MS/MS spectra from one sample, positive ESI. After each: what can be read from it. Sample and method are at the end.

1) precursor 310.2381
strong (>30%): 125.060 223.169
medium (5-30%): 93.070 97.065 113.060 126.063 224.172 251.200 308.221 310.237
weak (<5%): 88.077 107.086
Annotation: The ion is C18H32NO3+. Estimated probability 0.93. tR 649 s.
Peak assignments: 310.237 C18H32NO3+ (precursor); 251.200 C16H27O2+; 223.169 C14H23O2+; 125.060 C7H9O2+; 113.060 C6H9O2+; 107.086 C8H11+; 97.065 C6H9O+; 93.070 C7H9+; 88.077 C4H10NO+

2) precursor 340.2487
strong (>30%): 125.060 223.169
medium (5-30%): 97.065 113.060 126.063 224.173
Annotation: The ion is C19H34NO4+. Estimated probability 0.99. tR 651 s.
Peak assignments: 223.169 C14H23O2+; 125.060 C7H9O2+; 113.060 C6H9O2+; 97.065 C6H9O+

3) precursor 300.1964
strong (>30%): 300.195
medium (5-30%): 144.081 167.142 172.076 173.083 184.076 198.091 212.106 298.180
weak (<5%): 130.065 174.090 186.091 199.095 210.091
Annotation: C19H25NO2, [M+H]+: CCCCCCC=CCc1c(C)c(O)c2ccccc2[n+]1[O-] or an isomer (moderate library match). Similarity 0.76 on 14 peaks. tR 651 s.
Peak assignments: 300.195 C19H26NO2+ (precursor); 212.106 C14H14NO+; 198.091 C13H12NO+; 186.091 C12H12NO+; 184.076 C12H10NO+; 173.083 C11H11NO+•; 172.076 C11H10NO+; 144.081 C10H10N+; 130.065 C9H8N+

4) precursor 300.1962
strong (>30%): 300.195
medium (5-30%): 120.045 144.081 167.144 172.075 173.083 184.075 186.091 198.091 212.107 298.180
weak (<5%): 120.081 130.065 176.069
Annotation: C19H25NO2, [M+H]+: CCCCCCC=CCc1c(C)c(O)c2ccccc2[n+]1[O-] or an isomer (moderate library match). tR 653 s.
Peak assignments: 300.195 C19H26NO2+ (precursor); 212.107 C14H14NO+; 198.091 C13H12NO+; 186.091 C12H12NO+; 184.075 C12H10NO+; 173.083 C11H11NO+•; 172.075 C11H10NO+; 144.081 C10H10N+; 130.065 C9H8N+

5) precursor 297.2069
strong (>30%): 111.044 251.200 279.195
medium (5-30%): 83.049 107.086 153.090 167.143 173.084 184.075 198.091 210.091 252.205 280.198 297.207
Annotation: C17H29O4+; most likely C17H28O4 as [M+H]+. No structure assigned. Estimated probability 0.93. tR 653 s.
Peak assignments: 297.207 C17H29O4+ (precursor); 279.195 C17H27O3+; 251.200 C16H27O2+; 167.143 C11H19O+; 111.044 C6H7O2+; 107.086 C8H11+; 83.049 C5H7O+

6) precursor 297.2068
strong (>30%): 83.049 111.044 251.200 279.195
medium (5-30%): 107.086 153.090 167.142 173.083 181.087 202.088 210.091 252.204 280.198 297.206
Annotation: C17H29O4+; most likely C17H28O4 as [M+H]+. No structure assigned. Estimated probability 0.93. tR 654 s.
Peak assignments: 297.206 C17H29O4+ (precursor); 279.195 C17H27O3+; 251.200 C16H27O2+; 181.087 C10H13O3+; 167.142 C11H19O+; 153.090 C9H13O2+; 111.044 C6H7O2+; 107.086 C8H11+; 83.049 C5H7O+

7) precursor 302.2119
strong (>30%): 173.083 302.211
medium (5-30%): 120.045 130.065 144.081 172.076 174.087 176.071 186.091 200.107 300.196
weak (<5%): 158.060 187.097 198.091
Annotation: C19H27NO2, [M+H]+, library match (level 2). SMILES Oc1c(C)c(CCCCCCCCC)[n+]([O-])c2ccccc12. tR 655 s.
Peak assignments: 302.211 C19H28NO2+ (precursor); 200.107 C13H14NO+; 186.091 C12H12NO+; 176.071 C10H10NO2+ from *c1c(C)c(O)c2ccccc2[n+]1[O-]; 173.083 C11H11NO+•; 172.076 C11H10NO+; 158.060 C10H8NO+; 144.081 C10H10N+; 130.065 C9H8N+; 120.045 C7H6NO+

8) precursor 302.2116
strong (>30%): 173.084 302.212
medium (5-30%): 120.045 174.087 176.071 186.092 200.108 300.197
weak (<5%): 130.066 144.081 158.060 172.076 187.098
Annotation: Level 2: C19H27NO2 | [M+H]+ | [n+]1([O-])c(CCCCCCCCC)c(C)c(O)c2ccccc21. tR 658 s.
Peak assignments: 302.212 C19H28NO2+ (precursor); 200.108 C13H14NO+; 186.092 C12H12NO+; 176.071 C10H10NO2+ from *c1c(C)c(O)c2ccccc2[n+]1[O-]; 173.084 C11H11NO+•; 172.076 C11H10NO+; 158.060 C10H8NO+; 144.081 C10H10N+; 130.066 C9H8N+; 120.045 C7H6NO+

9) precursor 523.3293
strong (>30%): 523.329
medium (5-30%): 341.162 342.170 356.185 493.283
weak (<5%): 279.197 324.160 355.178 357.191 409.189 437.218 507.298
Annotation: Unknown. tR 659 s.

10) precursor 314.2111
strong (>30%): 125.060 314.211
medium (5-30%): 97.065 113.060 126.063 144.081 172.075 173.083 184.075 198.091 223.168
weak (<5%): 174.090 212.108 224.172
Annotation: C20H28NO2+; most likely C20H27NO2 as [M+H]+. No structure assigned. Class: Quinolines and derivatives. Estimated probability 0.96. tR 667 s.
Peak assignments: 314.211 C20H28NO2+ (precursor); 223.168 C14H23O2+; 212.108 C14H14NO+; 198.091 C13H12NO+; 184.075 C12H10NO+; 173.083 C11H11NO+•; 172.075 C11H10NO+; 144.081 C10H10N+; 125.060 C7H9O2+; 113.060 C6H9O2+; 97.065 C6H9O+
Possible structures for C20H27NO2 [M+H]+ (probability): 2-((Z)-undec-4'-enyl)-4-hydroxyquinoline N-oxide, CCCCCCC=CCCCc1cc(O)c2ccccc2[n+]1[O-], p=0.09; 1-methoxy-3-methyl-2-[(E)-non-2-enyl]quinolin-4-one, CCCCCCC=CCc1c(C)c(=O)c2ccccc2n1OC, p=0.07; CCCCCCCC=CCc1c(C)c(O)c2ccccc2[n+]1[O-] (in silico), p=0.05; not listed, p=0.79

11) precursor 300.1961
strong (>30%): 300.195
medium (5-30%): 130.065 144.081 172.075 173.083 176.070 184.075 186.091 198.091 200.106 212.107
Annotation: C19H26NO2+; most likely C19H25NO2 as [M+H]+. No structure assigned. Class: Quinolines and derivatives. Estimated probability 0.98. tR 667 s.
Peak assignments: 300.195 C19H26NO2+ (precursor); 212.107 C14H14NO+; 198.091 C13H12NO+; 186.091 C12H12NO+; 184.075 C12H10NO+; 176.070 C10H10NO2+; 173.083 C11H11NO+•; 172.075 C11H10NO+; 144.081 C10H10N+; 130.065 C9H8N+
Possible structures for C19H25NO2 [M+H]+ (probability): 1-hydroxy-3-methyl-2-[(E)-non-2-enyl]quinolin-4-one, CCCCCCC=CCc1c(C)c(=O)c2ccccc2n1O, p=0.30; 2-[(E)-1-hydroxynon-2-enyl]-3-methyl-1H-quinolin-4-one, CCCCCCC=CC(O)c1[nH]c2ccccc2c(=O)c1C, p=0.07; Cc1c(CC=CCCCCCCO)[nH]c2ccccc2c1=O (in silico), p=0.03; not listed, p=0.60

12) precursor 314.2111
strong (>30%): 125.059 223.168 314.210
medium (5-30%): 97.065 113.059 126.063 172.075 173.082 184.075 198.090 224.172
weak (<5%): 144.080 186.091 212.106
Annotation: C20H28NO2+; most likely C20H27NO2 as [M+H]+. No structure assigned. Class: Quinolines and derivatives. Estimated probability 0.96. tR 668 s.
Peak assignments: 314.210 C20H28NO2+ (precursor); 223.168 C14H23O2+; 212.106 C14H14NO+; 186.091 C12H12NO+; 172.075 C11H10NO+; 144.080 C10H10N+; 125.059 C7H9O2+; 113.059 C6H9O2+; 97.065 C6H9O+
Possible structures for C20H27NO2 [M+H]+ (probability): 2-((Z)-undec-4'-enyl)-4-hydroxyquinoline N-oxide, CCCCCCC=CCCCc1cc(O)c2ccccc2[n+]1[O-], p=0.09; 1-methoxy-3-methyl-2-[(E)-non-2-enyl]quinolin-4-one, CCCCCCC=CCc1c(C)c(=O)c2ccccc2n1OC, p=0.07; CCCCCCCC=CCc1c(C)c(O)c2ccccc2[n+]1[O-] (in silico), p=0.05; not listed, p=0.79

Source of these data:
Source: Burkholderia
Mass spectrometer: impact
Strain: Burkholderia multivorans CF-1
Extract: solid-phase extraction
Medium: LB
Time: 48 h
Title: Burkholderia trimethoprim LB
